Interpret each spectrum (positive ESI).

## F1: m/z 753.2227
71.0498 | 83 C4H7O+; 85.0289 | 135 C4H5O2+; 129.0547 | 48 C6H9O3+; 313.0696 | 46 C17H13O6+; 329.0654 | 40 C17H13O7+; 341.0665 | 23; 343.0811 | 109 C18H15O7+; 355.0803 | 19; 381.0969 | 78 C21H17O7+; 383.0757 | 299 C20H15O8+; 399.1078 | 25; 401.0868 | 20; 409.0924 | 44 C22H17O8+; 427.1022 | 285 C22H19O9+; 445.1125 | 36; 475.1234 | 66 C23H23O11+; 491.1179 | 44 C23H23O12+; 503.1167 | 47 C24H23O12+; 505.1336 | 297 C24H25O12+; 515.1541 | 36; 529.1328 | 32; 543.1488 | 74 C27H27O12+; 545.1286 | 499 C26H25O13+; 561.1591 | 40 C27H29O13+; 563.1398 | 81 C26H27O14+; 571.1434 | 46 C28H27O13+; 589.1547 | 999 C28H29O14+; 607.1652 | 559 C28H31O15+
Interpretation: C34H41O19+; most likely C34H40O19 as [M+H]+. No structure assigned. Likely class: Flavonoids. Elutes at 267 s.

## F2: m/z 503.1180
104.1073 | 78; 105.1107 | 16; 137.0595 | 17; 175.0749 | 11; 297.0756 | 895 C17H13O5+; 299.0621 | 13; 323.0549 | 999 C18H11O6+; 341.0654 | 205 C18H13O7+; 382.3602 | 10; 441.0912 | 18; 459.1290 | 96 C23H23O10+ loss of CO2; 467.1066 | 16; 485.1104 | 17; 503.1153 | 20 precursor
Interpretation: Ion formula C24H23O12+; adduct and structure open. Elutes at 296 s.

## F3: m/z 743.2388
57.0344 | 10; 69.0342 | 13; 71.0498 | 89 C4H7O+; 85.0289 | 149 C4H5O2+; 97.0288 | 14; 115.0392 | 10; 127.0391 | 14; 129.0547 | 46 C6H9O3+; 143.0338 | 20; 145.0495 | 17; 255.0650 | 66 C15H11O4+; 257.0809 | 28; 273.0755 | 340 C15H13O5+; 285.0756 | 172 C16H13O5+; 297.0751 | 13; 335.0909 | 18; 339.0863 | 12; 363.0861 | 14; 381.0962 | 15; 383.1122 | 11; 399.1070 | 110 C21H19O8+; 401.1231 | 15; 417.1176 | 999 C21H21O9+; 435.1285 | 205 C21H23O10+; 459.1280 | 12; 527.1559 | 12
Interpretation: C33H43O19+; most likely C33H42O19 as [M+H]+. No structure assigned. Elutes at 272 s.

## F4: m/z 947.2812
71.0498 | 32; 85.0290 | 44 C4H5O2+; 175.0393 | 49 C10H7O3+; 207.0651 | 999 C11H11O4+; 271.0595 | 24; 283.0599 | 266 C16H11O5+; 295.0599 | 25; 313.0703 | 373 C17H13O6+; 323.0894 | 16; 337.0704 | 372 C19H13O6+; 349.0697 | 42 C20H13O6+; 351.1094 | 89 C17H19O8+; 361.0701 | 41 C21H13O6+; 367.0811 | 134 C20H15O7+; 369.1170 | 65 C17H21O9+; 379.0810 | 279 C21H15O7+; 397.0917 | 263 C21H17O8+; 415.1022 | 177 C21H19O9+; 651.1707 | 235 C33H31O14+; 681.1821 | 269 C34H33O15+; 705.1802 | 170 C36H33O15+; 717.1784 | 17; 729.1780 | 20; 735.1910 | 209 C37H35O16+; 747.1893 | 97; 765.2008 | 222 C38H37O17+; 783.2119 | 438 C38H39O18+; 801.2244 | 108 C38H41O19+
Interpretation: C44H51O23+; most likely C44H50O23 as [M+H]+. No structure assigned. Likely class: Flavonoids. Elutes at 268 s.

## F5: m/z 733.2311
74.9200 | 12; 85.0290 | 18 C4H5O2+; 201.0364 | 25 C6H10NaO6+; 315.1047 | 342 C12H20NaO8+; 587.1619 | 28; 733.2322 | 999 precursor
Interpretation: Ion formula C33H42NaO17+; adduct and structure open. Elutes at 280 s.

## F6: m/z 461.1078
317.0648 | 20; 329.0652 | 319 C17H13O7+; 341.0650 | 56 C18H13O7+; 343.0808 | 54 C18H15O7+; 345.0604 | 103 C17H13O8+; 353.0652 | 72 C19H13O7+; 355.0439 | 32; 355.0818 | 22; 357.0602 | 93 C18H13O8+; 359.0758 | 473 C18H15O8+; 369.0588 | 15; 369.0975 | 118 C20H17O7+ loss of C2H4O4; 371.0758 | 107 C19H15O8+ loss of C3H6O3; 381.0600 | 50 C20H13O8+ loss of C2H8O3; 383.0754 | 15; 385.0537 | 19; 387.0691 | 11; 389.0872 | 16; 397.0914 | 199 C21H17O8+ loss of CH2O2 + H2O; 399.0708 | 999 C20H15O9+ loss of C2H6O2; 415.1022 | 46 C21H19O9+ loss of CH2O2; 417.0814 | 69 C20H17O10+ loss of C2H4O; 425.0867 | 115 C22H17O9+ loss of 2 H2O; 443.0970 | 689 C22H19O10+ loss of H2O; 461.1073 | 102 precursor
Interpretation: Ion formula C22H21O11+; adduct and structure open. Likely class: Flavonoids. May be an in-source fragment. Elutes at 285 s.

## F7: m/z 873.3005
69.0343 | 14; 71.0498 | 99 C4H7O+; 83.0498 | 16; 85.0289 | 186 C4H5O2+; 99.0442 | 13; 111.0443 | 24; 127.0388 | 16; 129.0547 | 84 C6H9O3+; 145.0495 | 17; 147.0652 | 23; 163.0602 | 14; 255.0648 | 32; 257.0806 | 773 C15H13O4+; 269.0804 | 41 C16H13O4+; 281.0809 | 55 C17H13O4+; 299.0911 | 59 C17H15O5+; 323.0910 | 43 C19H15O5+; 349.1072 | 29; 367.1178 | 46 C21H19O6+; 383.1119 | 13; 419.1334 | 999 C21H23O9+; 443.1340 | 25; 461.1440 | 75 C23H25O10+; 485.1432 | 29; 511.1602 | 24; 529.1697 | 54 C27H29O11+; 547.1815 | 53 C27H31O12+; 565.1930 | 20
Interpretation: C39H53O22+; most likely C39H52O22 as [M+H]+. No structure assigned. Likely class: Flavonoids. Elutes at 288 s.

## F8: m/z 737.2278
71.0498 | 143 C4H7O+; 73.0291 | 27; 83.0496 | 31; 85.0289 | 233 C4H5O2+; 99.0447 | 28; 111.0444 | 29; 117.0546 | 48 C5H9O3+; 129.0547 | 116 C6H9O3+; 147.0649 | 23; 153.0546 | 23; 163.0599 | 69 C6H11O5+; 239.0906 | 27; 313.0703 | 107 C17H13O6+; 327.0882 | 24; 329.0646 | 66 C17H13O7+; 341.0658 | 58 C18H13O7+; 343.0807 | 279 C18H15O7+; 353.1006 | 30; 365.0634 | 21; 367.0818 | 21; 381.0965 | 126 C21H17O7+; 383.0759 | 660 C20H15O8+; 399.1078 | 28; 401.0875 | 94 C20H17O9+; 409.0913 | 93 C22H17O8+; 427.1022 | 999 C22H19O9+; 445.1128 | 840 C22H21O10+; 573.1591 | 26
Interpretation: C34H41O18+; most likely C34H40O18 as [M+H]+. No structure assigned. Likely class: Flavonoids. Elutes at 310 s.

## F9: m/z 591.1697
71.0498 | 41 C4H7O+; 85.0289 | 61 C4H5O2+; 129.0546 | 23; 301.0703 | 15; 313.0706 | 142 C17H13O6+; 325.0701 | 17; 327.0860 | 93 C18H15O6+; 329.0655 | 11; 341.0650 | 27; 343.0809 | 90 C18H15O7+; 344.0845 | 56; 353.0649 | 38; 355.0817 | 43 C19H15O7+; 367.0811 | 999 C20H15O7+; 371.0758 | 71 C19H15O8+; 382.0919 | 50; 383.0959 | 130 C17H19O10+; 385.0913 | 66 C20H17O8+; 393.0965 | 138 C22H17O7+; 409.0910 | 50 C22H17O8+; 411.1073 | 185 C22H19O8+; 427.1024 | 124 C22H19O9+; 429.1183 | 155 C22H21O9+; 444.1289 | 14; 445.1143 | 141 C22H21O10+; 529.1339 | 68 C26H25O12+ loss of C2H6O2; 573.1638 | 19; 591.1741 | 13 precursor
Interpretation: Ion formula C28H31O14+; adduct and structure open. Elutes at 281 s.

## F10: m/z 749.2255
82.9217 | 65; 85.0288 | 61 C4H5O2+; 85.1025 | 53; 96.9733 | 60; 139.0229 | 56 C3H7O6+; 233.0817 | 96 C13H13O4+; 315.1050 | 319 C12H20NaO8+; 670.5199 | 100; 746.2894 | 98; 749.2256 | 999 precursor
Interpretation: C33H42NaO18+; most likely C33H42O18 as [M+Na]+. No structure assigned. This ion alone may not settle the call. Elutes at 290 s.

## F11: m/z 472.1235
99.0445 | 18; 144.0654 | 11; 301.0707 | 95 C16H13O6+; 313.0704 | 319 C17H13O6+; 325.0704 | 51 C18H13O6+; 327.0491 | 23; 329.0646 | 31; 337.0703 | 37; 341.0655 | 70 C18H13O7+; 343.0810 | 304 C18H15O7+; 353.0649 | 14; 354.0961 | 11; 365.0649 | 34; 371.0767 | 32; 380.1116 | 17; 381.0962 | 34; 382.0918 | 571 C20H16NO7+ loss of C3H6O3; 391.0811 | 15; 392.0769 | 15; 408.1076 | 127 C22H18NO7+ loss of CH2O2 + H2O; 409.0912 | 49 C22H17O8+ loss of CH5NO2; 410.0868 | 999 C21H16NO8+ loss of C2H6O2; 426.1180 | 15; 428.0974 | 58 C21H18NO9+ loss of C2H4O; 436.1024 | 136 C23H18NO8+ loss of 2 H2O; 444.1298 | 17; 454.1137 | 128 C23H20NO9+ loss of H2O; 472.1227 | 34 precursor
Interpretation: Ion formula C23H22NO10+; adduct and structure open. Elutes at 304 s.

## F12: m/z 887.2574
71.0499 | 66 C4H7O+; 85.0290 | 95 C4H5O2+; 129.0547 | 33; 147.0440 | 731 C9H7O2+; 165.0545 | 37; 250.0693 | 17; 271.0601 | 61 C15H11O5+; 283.0600 | 208 C16H11O5+; 291.0852 | 62 C15H15O6+; 295.0597 | 33; 309.0966 | 50 C15H17O7+; 311.0546 | 67 C17H11O6+; 313.0699 | 123 C17H13O6+; 321.2644 | 19; 323.0906 | 47 C19H15O5+; 337.0687 | 33; 351.0859 | 160 C20H15O6+; 353.0655 | 73 C19H13O7+; 369.0970 | 59 C20H17O7+; 379.0808 | 361 C21H15O7+; 397.0913 | 999 C21H17O8+; 415.1022 | 86 C21H19O9+; 591.1479 | 52 C31H27O12+; 621.1612 | 54 C32H29O13+; 687.1718 | 167; 705.1805 | 496 C36H33O15+; 723.1901 | 438 C36H35O16+; 741.2014 | 70 C36H37O17+
Interpretation: C42H47O21+; most likely C42H46O21 as [M+H]+. No structure assigned. Elutes at 299 s.

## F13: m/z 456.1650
313.0705 | 62 C17H13O6+; 325.0703 | 57 C18H13O6+; 327.0868 | 16; 339.0861 | 14; 341.1017 | 999 C19H17O6+; 367.0809 | 145 C20H15O7+ loss of C4H11NO; 385.0915 | 175 C20H17O8+ loss of C4H9N; 410.1586 | 27; 438.0878 | 15; 456.1650 | 450 precursor
Interpretation: Best ion formula, uncertain: C24H26NO8+. Elutes at 310 s.

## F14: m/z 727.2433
69.0342 | 13; 71.0498 | 87 C4H7O+; 85.0289 | 148 C4H5O2+; 97.0288 | 12; 127.0390 | 22; 129.0547 | 44 C6H9O3+; 145.0495 | 29; 255.0648 | 30; 257.0805 | 999 C15H13O4+; 269.0807 | 24; 281.0805 | 34; 299.0911 | 28; 323.0909 | 21; 349.1060 | 13; 367.1172 | 17; 383.1119 | 15; 419.1332 | 881 C21H23O9+; 461.1439 | 16; 529.1710 | 10
Interpretation: C33H43O18+; most likely C33H42O18 as [M+H]+. No structure assigned. Elutes at 288 s.

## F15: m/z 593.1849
71.0498 | 80 C4H7O+; 85.0288 | 146 C4H5O2+; 301.0703 | 107 C16H13O6+; 313.0703 | 323 C17H13O6+; 315.0761 | 109; 327.0857 | 321 C18H15O6+; 343.0786 | 117; 351.0859 | 369 C20H15O6+; 357.0965 | 261 C19H17O7+; 367.0800 | 244 C20H15O7+; 368.0852 | 244; 369.0919 | 799; 385.0826 | 113; 395.1121 | 670 C22H19O7+; 411.1022 | 338; 413.1222 | 999 C22H21O8+; 427.1024 | 87 C22H19O9+; 428.1051 | 143; 429.1086 | 467; 431.1321 | 462 C22H23O9+; 447.1209 | 219; 489.1399 | 143 C24H25O11+; 513.1373 | 77 C26H25O11+ loss of C2H8O3; 519.1473 | 156; 531.1486 | 320 C26H27O12+ loss of C2H6O2; 557.1646 | 256 C28H29O12+ loss of 2 H2O; 575.1750 | 572 C28H31O13+ loss of H2O; 593.1861 | 225 precursor
Interpretation: C28H33O14+; most likely C28H32O14 as [M+H]+. No structure assigned. Likely class: Flavonoids. Elutes at 306 s.
Possible structures for C28H32O14 [M+H]+ (probability): COc1cc(-c2cc(=O)c3c(O)c(C4CC(O)C(O)C(C)O4)c(OC4OC(CO)C(O)C(O)C4O)cc3o2)ccc1O: 18%; Torosaflavone B 3'-O-glucopyranoside, COc1ccc(-c2cc(=O)c3c(O)c(C4CC(O)C(O)C(C)O4)c(O)cc3o2)cc1OC1OC(CO)C(O)C(O)C1O: 5%; something else: 77%

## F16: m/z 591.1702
71.0498 | 29; 85.0289 | 37; 129.0546 | 13; 301.0706 | 24; 313.0703 | 138 C17H13O6+; 325.0717 | 12; 327.0859 | 154 C18H15O6+; 329.0651 | 12; 337.0692 | 11; 339.0858 | 11; 341.0652 | 14; 343.0810 | 45 C18H15O7+; 353.0648 | 38; 353.1032 | 12; 355.0805 | 37; 365.1022 | 13; 367.0809 | 999 C20H15O7+; 381.0964 | 46 C21H17O7+; 383.0753 | 104 C20H15O8+; 385.0912 | 74 C20H17O8+; 393.0965 | 96 C22H17O7+; 399.1075 | 12; 409.0917 | 73 C22H17O8+; 411.1069 | 164 C22H19O8+; 427.1022 | 220 C22H19O9+; 429.1174 | 175 C22H21O9+; 445.1126 | 119 C22H21O10+; 529.1338 | 68 C26H25O12+ loss of C2H6O2
Interpretation: Ion formula C28H31O14+; adduct and structure open. Elutes at 307 s.

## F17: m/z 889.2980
85.0288 | 180 C4H5O2+; 96.9547 | 23; 97.0289 | 26; 104.1073 | 22; 127.0397 | 38; 129.0545 | 36; 145.0497 | 71 C6H9O4+; 147.0437 | 36; 257.0805 | 702 C15H13O4+; 281.9613 | 26; 293.8729 | 23; 323.0939 | 36; 419.1335 | 999 C21H23O9+; 746.3358 | 38; 804.5630 | 36
Interpretation: C39H53O23+; most likely C39H52O23 as [M+H]+. No structure assigned. Likely class: Flavonoids. Elutes at 283 s.

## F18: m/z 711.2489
71.0498 | 64 C4H7O+; 85.0289 | 131 C4H5O2+; 97.0289 | 11; 127.0390 | 19; 129.0547 | 39; 145.0495 | 28; 147.0651 | 11; 239.0701 | 32; 241.0857 | 999 C15H13O3+; 253.0849 | 13; 265.0857 | 37; 349.1067 | 12; 367.1184 | 19; 403.1385 | 426 C21H23O8+
Interpretation: C33H43O17+; most likely C33H42O17 as [M+H]+. No structure assigned. Elutes at 279 s.

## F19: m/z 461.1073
301.0706 | 124 C16H13O6+; 313.0702 | 202 C17H13O6+; 314.0776 | 12; 325.0700 | 46 C18H13O6+; 327.0871 | 24; 329.0655 | 71 C17H13O7+; 339.0487 | 20; 339.0868 | 34; 341.0662 | 26; 342.0740 | 26; 343.0810 | 841 C18H15O7+; 355.0809 | 192 C19H15O7+; 357.0592 | 15; 359.0759 | 30; 369.0993 | 14; 371.0742 | 53; 373.0915 | 412 C19H17O8+ loss of C3H4O3; 379.0805 | 81 C21H15O7+ loss of CH6O4; 381.0969 | 375 C21H17O7+ loss of CH4O4; 397.0910 | 88 C21H17O8+ loss of CH2O2 + H2O; 399.1095 | 999 C21H19O8+ loss of CH2O3; 407.0757 | 464 C22H15O8+ loss of 3 H2O; 415.1013 | 23; 417.0803 | 56 C20H17O10+ loss of C2H4O; 417.1198 | 56 C21H21O9+ loss of CO2; 425.0865 | 239 C22H17O9+ loss of 2 H2O; 443.0968 | 218 C22H19O10+ loss of H2O; 461.1075 | 594 precursor
Interpretation: Ion formula C22H21O11+; adduct and structure open. Likely class: Flavonoids. May be an in-source fragment. Elutes at 309 s.

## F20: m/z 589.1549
71.0499 | 39; 85.0290 | 61 C4H5O2+; 301.0704 | 25; 313.0703 | 173 C17H13O6+; 327.0858 | 169 C18H15O6+; 329.0642 | 34; 337.0709 | 51 C19H13O6+; 341.0657 | 29; 343.0808 | 181 C18H15O7+; 351.0862 | 25; 353.0651 | 37; 355.0813 | 87 C19H15O7+; 365.1024 | 21; 367.0810 | 999 C20H15O7+; 369.0974 | 23; 381.0961 | 54 C21H17O7+; 383.0753 | 295 C20H15O8+; 385.0917 | 65 C20H17O8+; 393.0966 | 333 C22H17O7+; 401.0872 | 29; 409.0913 | 38; 411.1072 | 351 C22H19O8+; 427.1023 | 367 C22H19O9+; 429.1180 | 209 C22H21O9+; 445.1133 | 180 C22H21O10+; 529.1341 | 127 C26H25O12+ loss of C2H4O2; 555.1501 | 35; 573.1606 | 32
Interpretation: C28H29O14+; most likely C28H28O14 as [M+H]+. No structure assigned. Likely class: Flavonoids. Elutes at 296 s.

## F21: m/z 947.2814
71.0498 | 25; 145.9734 | 22; 171.0089 | 21; 175.0389 | 49 C10H7O3+; 177.0543 | 53 C10H9O3+; 207.0651 | 999 C11H11O4+; 268.8589 | 24; 271.0606 | 34; 283.0603 | 218 C16H11O5+; 295.0595 | 32; 311.0544 | 67 C17H11O6+; 313.0710 | 112 C17H13O6+; 335.0521 | 32; 343.0815 | 29; 351.0868 | 88 C20H15O6+; 353.0648 | 61 C19H13O7+; 369.1101 | 46; 379.0809 | 431 C21H15O7+; 397.0909 | 926 C21H17O8+; 415.1001 | 63; 640.6427 | 28; 651.1708 | 52 C33H31O14+; 663.1698 | 26; 679.1767 | 28; 681.1820 | 94 C34H33O15+; 747.1927 | 261; 765.2012 | 736 C38H37O17+; 783.2122 | 336 C38H39O18+
Interpretation: C44H51O23+; most likely C44H50O23 as [M+H]+. No structure assigned. Likely class: Flavonoids. Elutes at 294 s.

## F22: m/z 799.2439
147.0441 | 12; 175.0391 | 98 C10H7O3+; 207.0651 | 999 C11H11O4+; 301.0704 | 123 C16H13O6+; 313.0703 | 110 C17H13O6+; 327.0538 | 13; 327.0860 | 307 C18H15O6+; 337.0688 | 12; 339.0869 | 29; 341.1013 | 16; 351.0817 | 182; 353.1014 | 23; 357.0966 | 163 C19H17O7+; 367.1186 | 21; 369.0955 | 459 C20H17O7+; 377.1008 | 13; 395.1124 | 404 C22H19O7+; 413.1228 | 702 C22H21O8+; 431.1334 | 267 C22H23O9+
Interpretation: C39H43O18+; most likely C39H42O18 as [M+H]+. No structure assigned. Likely class: Flavonoids. Elutes at 313 s.
Possible structures for C39H42O18 [M+H]+ (probability): COc1cc(-c2cc(=O)c3c(O)c(C4CC(O)C(O)C(C)O4)c(OC4OC(COC(=O)C=Cc5cc(OC)c(O)c(OC)c5)C(O)C(O)C4O)cc3o2)ccc1O (in silico): 12%; something else: 88%

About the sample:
Organism: Senna hebecarpa
Instrument: Orbitrap Fusion
This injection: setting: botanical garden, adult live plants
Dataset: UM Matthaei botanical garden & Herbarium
Keywords: Plant peptides
